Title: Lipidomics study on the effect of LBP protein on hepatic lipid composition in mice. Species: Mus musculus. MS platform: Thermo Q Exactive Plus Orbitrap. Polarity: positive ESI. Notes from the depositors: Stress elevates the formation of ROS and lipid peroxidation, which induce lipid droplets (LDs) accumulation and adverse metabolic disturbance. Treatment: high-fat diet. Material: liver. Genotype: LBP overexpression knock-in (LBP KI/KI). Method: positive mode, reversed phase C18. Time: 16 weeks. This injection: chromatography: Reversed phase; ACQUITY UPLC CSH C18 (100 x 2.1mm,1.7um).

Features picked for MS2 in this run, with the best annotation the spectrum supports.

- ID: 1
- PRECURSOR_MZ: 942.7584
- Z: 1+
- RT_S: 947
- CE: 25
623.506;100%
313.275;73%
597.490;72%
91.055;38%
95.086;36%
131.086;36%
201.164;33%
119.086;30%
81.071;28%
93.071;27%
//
Ion C61H100NO6+, likely [M+NH4]+ of C61H96O6; structure open. Likely class: Glycerolipids. (p = 1.00).
Peak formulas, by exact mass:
- 81.071: C6H9+
- 91.055: C7H7+
- 93.071: C7H9+
- 95.086: C7H11+
- 119.086: C9H11+
- 131.086: C10H11+
- 623.506: C41H67O4+

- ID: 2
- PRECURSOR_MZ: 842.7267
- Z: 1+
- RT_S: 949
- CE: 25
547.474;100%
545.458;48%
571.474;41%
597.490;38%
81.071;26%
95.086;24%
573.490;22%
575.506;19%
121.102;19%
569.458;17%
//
triacylglycerol; TG 50:5; C53H92O6; [M+NH4]+.
Peak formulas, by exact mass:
- 81.071: C6H9+
- 95.086: C7H11+
- 121.102: C9H13+
- 573.490: C37H65O4+
- 597.490: C39H65O4+

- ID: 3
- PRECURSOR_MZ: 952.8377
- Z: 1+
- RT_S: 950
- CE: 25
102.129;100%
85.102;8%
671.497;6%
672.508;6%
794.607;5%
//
Composition C61H110NO6+; not identified further. (p = 0.91).
Peak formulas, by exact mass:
- 85.102: C6H13+

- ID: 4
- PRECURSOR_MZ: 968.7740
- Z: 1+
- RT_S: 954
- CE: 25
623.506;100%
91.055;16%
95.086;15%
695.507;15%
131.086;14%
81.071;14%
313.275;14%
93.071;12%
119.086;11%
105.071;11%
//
Level 3: TG 60:12 | C63H98O6 | [M+NH4]+.
Peak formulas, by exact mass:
- 81.071: C6H9+
- 91.055: C7H7+
- 93.071: C7H9+
- 95.086: C7H11+
- 105.071: C8H9+
- 119.086: C9H11+
- 131.086: C10H11+
- 623.506: C41H67O4+
- 695.507: C47H67O4+

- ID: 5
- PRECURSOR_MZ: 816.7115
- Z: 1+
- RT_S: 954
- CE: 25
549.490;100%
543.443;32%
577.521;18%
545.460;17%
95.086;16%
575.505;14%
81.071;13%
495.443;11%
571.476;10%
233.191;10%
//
[M+NH4]+ of TG 48:4, C51H90O6 (rule-based lipid annotation).
Peak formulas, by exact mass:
- 81.071: C6H9+
- 95.086: C7H11+
- 495.443: C31H59O4+
- 545.460: C35H61O4+
- 571.476: C37H63O4+

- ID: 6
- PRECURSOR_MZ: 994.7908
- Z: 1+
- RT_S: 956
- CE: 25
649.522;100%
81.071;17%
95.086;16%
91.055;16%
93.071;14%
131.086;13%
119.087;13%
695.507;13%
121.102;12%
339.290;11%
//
Best ion formula, uncertain: C65H104NO6+.
Peak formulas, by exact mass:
- 81.071: C6H9+
- 91.055: C7H7+
- 93.071: C7H9+
- 95.086: C7H11+
- 119.087: C9H11+
- 121.102: C9H13+
- 131.086: C10H11+
- 649.522: C43H69O4+
- 695.507: C47H67O4+

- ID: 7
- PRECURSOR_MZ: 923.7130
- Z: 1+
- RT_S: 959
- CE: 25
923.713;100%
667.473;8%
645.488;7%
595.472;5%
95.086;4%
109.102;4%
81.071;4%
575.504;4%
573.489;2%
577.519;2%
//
Ion C59H96NaO6+, likely [M+Na]+ of C59H96O6; structure open. Likely class: Glycerolipids. (p = 0.92).
Peak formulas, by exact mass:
- 81.071: C6H9+
- 95.086: C7H11+
- 109.102: C8H13+
- 573.489: C35H66NaO4+
- 575.504: C35H68NaO4+
- 577.519: C35H70NaO4+
- 645.488: C41H66NaO4+
- 667.473: C43H64NaO4+
- 923.713: precursor

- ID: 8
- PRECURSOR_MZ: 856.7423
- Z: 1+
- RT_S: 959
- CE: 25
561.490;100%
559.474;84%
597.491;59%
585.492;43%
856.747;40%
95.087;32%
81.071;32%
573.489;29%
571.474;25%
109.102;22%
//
Lipid: TG 51:5 (C54H94O6, [M+NH4]+).
Peak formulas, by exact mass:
- 81.071: C6H9+
- 95.087: C7H11+
- 109.102: C8H13+
- 585.492: C38H65O4+
- 597.491: C39H65O4+
- 856.747: precursor
